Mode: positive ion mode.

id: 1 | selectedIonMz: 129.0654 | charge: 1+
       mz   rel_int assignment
  50.9113        70
  56.0493       156 C3H6N+ (loss of C2H3NO2)
  69.0444       548 C3H5N2+ (loss of C2H4O2)
  83.0600       673 C4H7N2+ (loss of CH2O2)
  92.9004        81
 111.0548       999 C5H7N2O+ (loss of H2O)
 129.0652       350 C5H9N2O2+ (precursor)
Annotation: Ion C5H9N2O2+, likely [M+H]+ of C5H8N2O2; structure open. (p = 0.84). Elutes at 212 s. Collision energy 35.
Structure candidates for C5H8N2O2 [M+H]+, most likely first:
2-(4,5-dihydro-1H-imidazol-5-yl)acetic acid, O=C(O)CC1CN=CN1 0.20
other 0.80

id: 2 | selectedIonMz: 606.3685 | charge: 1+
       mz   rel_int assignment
  87.0437       614 C4H7O2+
  89.0593       999 C4H9O2+
  94.0283       187
 109.8914       236
 133.0853       532 C6H13O3+
 177.1118       225 C8H17O4+
 478.9558       176
 598.9822       216
Annotation: Ion C26H56NO14+, likely [M+NH4]+ of C26H52O14; structure open. (p = 0.94). Elutes at 214 s. Collision energy 35.
Structure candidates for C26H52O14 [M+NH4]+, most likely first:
COC(=O)CCOCCOCCOCCOCCOCCOCCOCCOCCOCCOCCOCCO 0.27
OCCOCCOCCOCCOCCOCCOC=COCCOCCOCCOCCOCCOCCO (in silico) 0.04
CC(=O)OCCOCCOCCOCCOCCOCCOCCOCCOCCOCCOCCOCCO (in silico) 0.03
other 0.66

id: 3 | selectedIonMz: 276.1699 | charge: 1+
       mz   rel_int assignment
  68.0492       141  C4H6N+
  95.0599       528 C5H7N2+ (loss of C10H15NO2)
  98.0882        91
 102.9663        76
 138.1272       131 C9H16N+ (loss of C6H6N2O2)
 149.1411        87
 150.1271       268 C10H16N+ (loss of C5H6N2O2)
 232.1801       999 C14H22N3+ (loss of CO2)
 247.1379        99
Annotation: Ion formula C15H22N3O2+; adduct and structure open. (p = 0.95). Elutes at 213 s. Collision energy 35.
Structure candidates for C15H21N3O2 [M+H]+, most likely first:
CCCCCc1cccn1C(Cc1cnc[nH]1)C(=O)O (in silico) 0.12
other 0.88

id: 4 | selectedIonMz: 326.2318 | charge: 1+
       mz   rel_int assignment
  67.0537       440   C5H7+
  69.0695       272   C5H9+
  70.0647       405  C4H8N+
  71.0487       145  C4H7O+
  76.0388       999 C2H6NO2+
  76.0552       134
  79.0537       167   C6H7+
  81.0694       837   C6H9+
  81.0719       169
  93.0694       508   C7H9+
  95.0850       724  C7H11+
  97.1007       166  C7H13+
 107.0849       235  C8H11+
 109.1006       692  C8H13+
 111.0798       156 C7H11O+
 121.1006       195  C9H13+
 123.1160       251  C9H15+
 131.0849       147 C10H11+ (loss of C8H21NO4)
 133.1005       241 C10H13+ (loss of C8H19NO4)
 186.2205       421 C12H28N+ (loss of C6H4O4)
 187.1070       192
 215.1785       231 C16H23+ (loss of C2H9NO4)
 233.1895       317 C16H25O+ (loss of C2H7NO3)
 251.1997       935 C16H27O2+ (loss of C2H5NO2)
 280.2260       280 C17H30NO2+ (loss of CH2O2)
 299.9769       143
 311.9122       158
 326.2314       232 C18H32NO4+ (precursor)
Annotation: Ion formula C18H32NO4+; adduct and structure open. Class: Carboxylic acids and derivatives. (p = 1.00). Elutes at 177 s. Collision energy 35.

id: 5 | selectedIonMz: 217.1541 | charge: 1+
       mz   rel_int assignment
  55.0540       540 C4H7+ (loss of C6H14N2O3)
  61.0394       418
  71.0423       282
  83.0488       308 C5H7O+ (loss of C5H14N2O2)
  85.0392       443 C3H5N2O+ (loss of C7H16O2)
  89.0340       669 C2H5N2O2+ (loss of C8H16O)
 115.8466       277
 156.1378       999 C9H18NO+ (loss of CH3NO2)
 217.1535       626 C10H21N2O3+ (precursor)
Annotation: Ion formula C10H21N2O3+; adduct and structure open. (p = 0.97). Elutes at 222 s. Collision energy 35.

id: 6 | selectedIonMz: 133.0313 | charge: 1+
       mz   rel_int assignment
  69.0331       999 C4H5O+ (loss of CH4OS)
  72.0804        76
  83.9572        57
  94.0454        54
 105.0364        80 C4H9OS+ (loss of CO)
 129.0687        47
 133.0312       129 C5H9O2S+ (precursor)
Annotation: Ion formula C5H9O2S+; adduct and structure open. (p = 0.97). Elutes at 251 s. Collision energy 35.

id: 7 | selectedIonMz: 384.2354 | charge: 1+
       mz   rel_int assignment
  86.0961        17 C5H12N+
  91.0346         8
 111.0564         7
 121.9879         8
 158.0868         7
 309.2023        44 C16H30NaO4+ (loss of C2H5NO2)
 310.0147         8
 338.3401         9
 366.2246         8 C18H33NNaO5+ (loss of H2O)
 384.2350       999 C18H35NNaO6+ (precursor)
Annotation: Ion C18H35NNaO6+, likely [M+Na]+ of C18H35NO6; structure open. Class: Carboxylic acids and derivatives. Another ion of the same compound would help confirm this. (p = 0.92). Elutes at 177 s. Collision energy 35.

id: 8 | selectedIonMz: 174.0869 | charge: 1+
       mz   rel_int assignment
  55.0175       115 C3H3O+ (loss of C3H9N3O2)
  60.0553       999
  87.0437       144 C4H7O2+ (loss of C2H5N3O)
 100.0388       115 C4H6NO2+ (loss of C2H6N2O)
 115.0385       371 C5H7O3+ (loss of CH5N3)
 142.0607       135 C5H8N3O2+ (loss of CH4O)
Annotation: Ion C6H12N3O3+, likely [M+H]+ of C6H11N3O3; structure open. (p = 0.99). Elutes at 238 s. Collision energy 35.

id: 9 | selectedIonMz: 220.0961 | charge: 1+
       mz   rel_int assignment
  68.0491        84 C4H6N+ (loss of C8H8O3)
  79.0539       215 C6H7+ (loss of C6H7NO3)
  91.0537       262 C7H7+ (loss of C5H7NO3)
  91.9353        81
 103.0537       300 C8H7+ (loss of C4H7NO3)
 105.0694       999 C8H9+ (loss of C4H5NO3)
 107.0485       185 C7H7O+ (loss of C5H7NO2)
 109.0758        76
 118.9799        84
 120.0803       145 C8H10N+ (loss of C4H4O3)
 129.0694       249 C10H9+ (loss of C2H5NO3)
 130.0648       133 C9H8N+ (loss of C3H6O3)
 144.0802        94 C10H10N+ (loss of C2H4O3)
 146.0956       171 C10H12N+ (loss of C2H2O3)
 146.1252        79
 156.0801       220 C11H10N+ (loss of CH2O2 + H2O)
 174.0907       980 C11H12NO+ (loss of CH2O2)
 198.7791        68
 220.0960       414 C12H14NO3+ (precursor)
Annotation: Ion formula C12H14NO3+; adduct and structure open. Class: Carboxylic acids and derivatives. (p = 0.99). Elutes at 167 s. Collision energy 35.

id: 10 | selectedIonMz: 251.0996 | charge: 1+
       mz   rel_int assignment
  59.0489       412 C3H7O+ (loss of C7H9N2NaO3)
  98.9838       421
 108.1006       113
 149.1068       274 C9H13N2+ (loss of CH3NaO4)
 153.1544       134
 180.0626       421 C7H11NNaO3+ (loss of C3H5NO)
 185.8831       133
 205.1698       199
 222.2675       115
 251.0996       999 C10H16N2NaO4+ (precursor)
Annotation: Ion formula C10H16N2NaO4+; adduct and structure open. Another ion of the same compound would help confirm this. (p = 0.98). Elutes at 218 s. Collision energy 35.

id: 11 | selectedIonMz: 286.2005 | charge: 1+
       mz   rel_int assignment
  60.0765        56
  60.0804       105 C3H10N+
  70.0648        60  C4H8N+
  85.0280       999 C4H5O2+
  86.0597        60 C4H8NO+
  93.8710        63
 107.0215        54
 136.0045        59
 227.1270        69 C12H19O4+ (loss of C3H9N)
 286.2005       309 C15H28NO4+ (precursor)
Annotation: Level 3: CAR 8:1 | C15H27NO4 | [M+H]+. Elutes at 184 s. Collision energy 35.

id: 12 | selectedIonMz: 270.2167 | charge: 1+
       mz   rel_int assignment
  56.0492       104  C3H6N+
  67.0539        71   C5H7+
  81.0694        88 C6H9+ (loss of C8H19N3O2)
  86.0962        58 C5H12N+ (loss of C9H16N2O2)
  95.0852        75 C7H11+ (loss of C7H17N3O2)
 109.1005        46 C8H13+ (loss of C6H15N3O2)
 125.0240        49
 210.1845       999 C13H24NO+ (loss of CH4N2O)
 227.2110       142 C13H27N2O+ (loss of HNCO)
Annotation: Ion C14H28N3O2+, likely [M+H]+ of C14H27N3O2; structure open. (p = 0.88). Elutes at 194 s. Collision energy 35.

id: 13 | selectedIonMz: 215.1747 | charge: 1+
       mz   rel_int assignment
  57.0697        60 C4H9+ (loss of C7H14N2O2)
  72.0804       355 C4H10N+ (loss of C7H13NO2)
  91.9325        53
  98.9837        59
 104.9361        59
 109.1279        53
 128.1428       426 C8H18N+ (loss of C3H5NO2)
 139.0152        68
 156.1656        69
 169.1695       243 C10H21N2+ (loss of CH2O2)
 215.1747       999 C11H23N2O2+ (precursor)
Annotation: Ion C11H23N2O2+, likely [M+H]+ of C11H22N2O2; structure open. (p = 0.91). Elutes at 231 s. Collision energy 35.
Structure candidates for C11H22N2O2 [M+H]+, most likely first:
CCCCN(CCCC)N=C(C)C(=O)O (in silico) 0.18
2-[(dibutylamino)methylideneamino]acetic acid, CCCCN(C=NCC(=O)O)CCCC 0.05
2-(octylhydrazinylidene)propanoic acid, CCCCCCCCNN=C(C)C(=O)O 0.05
2-(2-ethylhexylhydrazinylidene)propanoic acid, CCCCC(CC)CNN=C(C)C(=O)O 0.04
other 0.68

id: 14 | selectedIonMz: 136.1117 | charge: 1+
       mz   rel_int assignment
  55.0540        32 C4H7+ (loss of C5H7N)
  65.0381        17 C5H5+ (loss of C4H9N)
  67.0539        71 C5H7+ (loss of C4H7N)
  91.0538       282 C7H7+ (loss of C2H7N)
  93.0694        35 C7H9+ (loss of C2H5N)
  95.0489        24
 109.0098        19
 120.0801        25 C8H10N+ (loss of CH4)
 121.0880        61 C8H11N+•
 136.1115       999 C9H14N+ (precursor)
Annotation: Ion formula C9H14N+; adduct and structure open. (p = 1.00). Elutes at 186 s. Collision energy 35.

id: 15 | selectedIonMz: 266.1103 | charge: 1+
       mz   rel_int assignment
 153.1193        30
 221.0888        36 C9H14N2NaO3+ (loss of CH3NO)
 222.0839       141 C8H13N3NaO3+ (loss of C2H4O)
 266.1103       999 C10H17N3NaO4+ (precursor)
Annotation: Ion formula C10H17N3NaO4+; adduct and structure open. Another ion of the same compound would help confirm this. (p = 0.93). Elutes at 240 s. Collision energy 35.

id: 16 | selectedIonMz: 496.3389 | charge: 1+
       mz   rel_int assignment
  86.0960       103 C5H12N+
 124.9993        55 C2H6O4P+
 184.0726       999 C5H15NO4P+
 496.3394        88 C24H51NO7P+ (precursor)
Annotation: Ion formula C24H51NO7P+; adduct and structure open. Class: Glycerophospholipids. (p = 1.00). Elutes at 238 s. Collision energy 35.

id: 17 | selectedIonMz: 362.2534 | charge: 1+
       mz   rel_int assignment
  67.0539       350   C5H7+
  69.0696       118   C5H9+
  76.0389       848 C2H6NO2+
  79.0538       180   C6H7+
  81.0695       521   C6H9+
  83.0852       123  C6H11+
  93.0694       255   C7H9+
  95.0851       675  C7H11+
 107.0850       196  C8H11+
 109.1007       470  C8H13+
 119.0852        84  C9H11+
 121.1007       231  C9H13+
 123.1164       155  C9H15+
 125.0957        94 C8H13O+
 131.0849       100 C10H11+
 133.1008       151 C10H13+
 135.1163       186 C10H15+
 145.1005        81 C11H13+
 149.1319        76 C11H17+
 151.1108        61 C10H15O+
 159.1161       103 C12H15+
 215.1788       247 C16H23+ (loss of C2H13NO6)
 233.1893       392 C16H25O+ (loss of C2H11NO5)
 251.1997       999 C16H27O2+ (loss of C2H9NO4)
 269.2104       106 C16H29O3+ (loss of C2H7NO3)
 280.2262       362 C17H30NO2+ (loss of CH6O4)
 308.2212       454 C18H30NO3+ (loss of 3 H2O)
 326.2319       614 C18H32NO4+ (loss of 2 H2O)
Annotation: Ion C18H36NO6+, likely [M+H]+ of C18H35NO6; structure open. Class: Carboxylic acids and derivatives. (p = 0.99). Elutes at 179 s. Collision energy 35.
Structure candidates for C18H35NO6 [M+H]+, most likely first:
O=C(O)CNC(=O)CCCCCCCC(O)C(O)CCCCCCO (in silico) 0.16
other 0.84

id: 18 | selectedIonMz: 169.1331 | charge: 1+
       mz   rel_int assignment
  57.0472        42
  70.0648       137 C4H8N+ (loss of C5H9NO)
  72.0804       114 C4H10N+ (loss of C5H7NO)
  97.0759        53 C5H9N2+ (loss of C4H8O)
  98.0598        44 C5H8NO+ (loss of C4H9N)
 111.0898        33
 111.8445        37
 149.1953        40
 151.1219        36 C9H15N2+ (loss of H2O)
 169.1329       999 C9H17N2O+ (precursor)
Annotation: Ion formula C9H17N2O+; adduct and structure open. (p = 0.99). Elutes at 227 s. Collision energy 35.

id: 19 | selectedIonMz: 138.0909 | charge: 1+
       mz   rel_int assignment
  56.0129        20 C2H2NO+ (loss of C6H10)
  57.0445        12
  67.0539        24 C5H7+ (loss of C3H5NO)
  68.0192        11
  68.0491        21 C4H6N+ (loss of C4H6O)
  91.0538        16 C7H7+ (loss of CH5NO)
  94.0647        34 C6H8N+ (loss of C2H4O)
  95.0725        81
  96.0804        31 C6H10N+ (loss of C2H2O)
 110.0960        29 C7H12N+ (loss of CO)
 135.1232        12
 138.0909       999 C8H12NO+ (precursor)
Annotation: Ion formula C8H12NO+; adduct and structure open. (p = 0.98). Elutes at 213 s. Collision energy 35.
Structure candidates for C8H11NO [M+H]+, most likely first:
2-(4-aminophenyl)ethanol, Nc1ccc(CCO)cc1 0.34
1,2,3,4,5,6-hexahydro-7H-cyclopenta[b]pyridin-7-one, O=C1CCC2=C1NCCC2 0.05
other 0.61

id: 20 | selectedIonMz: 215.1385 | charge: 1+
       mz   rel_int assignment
  57.0126        42
  61.0392       144
  67.0540        65 C5H7+ (loss of C5H12N2O3)
  70.0647       438 C4H8N+ (loss of C6H11NO3)
  95.0852        64 C7H11+ (loss of C3H8N2O3)
  95.0939        42
  98.0596       999 C5H8NO+ (loss of C5H11NO2)
  98.9837        54
 126.0543       221 C6H8NO2+ (loss of C4H11NO)
 139.0146        51
 155.1060       217 C9H15O2+ (loss of CH4N2O)
 215.1382       177 C10H19N2O3+ (precursor)
Annotation: Ion C10H19N2O3+, likely [M+H]+ of C10H18N2O3; structure open. (p = 0.95). Elutes at 216 s. Collision energy 35.
Structure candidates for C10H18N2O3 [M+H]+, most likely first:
Dethiobiotin, CC1NC(=O)NC1CCCCCC(=O)O 0.35
COC(=O)CC1NC(=O)NC1CC(C)C 0.05
CCCCCCC(=O)CC(=O)NC(N)=O (in silico) 0.04
other 0.56

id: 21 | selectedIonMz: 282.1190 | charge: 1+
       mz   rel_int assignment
 102.9826        88
 150.0768       999 C6H8N5+ (loss of C5H8O4)
 173.9193        90
Annotation: Ion formula C11H16N5O4+; adduct and structure open. (p = 0.92). Elutes at 245 s. Collision energy 35.

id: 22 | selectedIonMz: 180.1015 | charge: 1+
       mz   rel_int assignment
  68.0492        49 C4H6N+ (loss of C6H8O2)
  70.0648       999 C4H8N+ (loss of C6H6O2)
 113.9632        65
Annotation: Ion formula C10H14NO2+; adduct and structure open. (p = 0.99). Elutes at 270 s. Collision energy 35.
Structure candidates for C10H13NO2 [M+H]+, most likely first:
1-(furan-2-yl)-2-pyrrolidin-2-ylethanone, O=C(CC1CCCN1)c1ccco1 0.11
other 0.89

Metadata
Species: Homo sapiens
MS platform: Obitrap ID-X Tribrid
Material: tibial bone
Decomposition stage: Fresh
Method: HILIC, positive ESI, metabolomics
Clinical group: deceased body donor
Time: 2-10 days (fresh, pre-placement)
Data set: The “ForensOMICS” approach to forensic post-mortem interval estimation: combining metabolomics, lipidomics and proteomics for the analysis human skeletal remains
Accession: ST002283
